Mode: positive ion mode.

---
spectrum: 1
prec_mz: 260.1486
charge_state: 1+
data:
- [61.040, 683]
- [86.096, 350]
- [91.054, 338, "C7H7+ (C5H15NO5 lost)"]
- [93.070, 325, "C7H9+ (C5H13NO5 lost)"]
- [105.070, 399, "C8H9+ (C4H13NO5 lost)"]
- [117.070, 410, "C9H9+ (C3H13NO5 lost)"]
- [119.085, 477, "C9H11+ (C3H11NO5 lost)"]
- [133.065, 455, "C9H9O+ (C3H13NO4 lost)"]
- [135.080, 392, "C9H11O+ (C3H11NO4 lost)"]
- [151.075, 385, "C9H11O2+ (C3H11NO3 lost)"]
- [161.096, 999, "C11H13O+ (CH9NO4 lost)"]
- [163.075, 477, "C10H11O2+ (C2H11NO3 lost)"]
- [177.091, 316, "C11H13O2+ (CH9NO3 lost)"]
- [179.106, 393, "C11H15O2+ (CH7NO3 lost)"]
- [181.086, 516, "C10H13O3+ (C2H9NO2 lost)"]
- [189.091, 791, "C12H13O2+ (H9NO3 lost)"]
- [202.017, 447]
- [207.101, 516, "C12H15O3+ (2 H2O + NH3 lost)"]
-> Composition C12H22NO5+; not identified further. Retention time: 2.0 min.

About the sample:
Organism or sample type: Homo sapiens
MS platform: Q Exactive
Study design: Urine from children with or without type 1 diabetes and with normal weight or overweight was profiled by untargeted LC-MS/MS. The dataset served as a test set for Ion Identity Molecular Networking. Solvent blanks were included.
Method: C18 RP-UHPLC, positive mode, Q Exactive
Material: urine
Clinical group: type 1 diabetes, overweight
Project: IIN - Seed Urine Data
MassIVE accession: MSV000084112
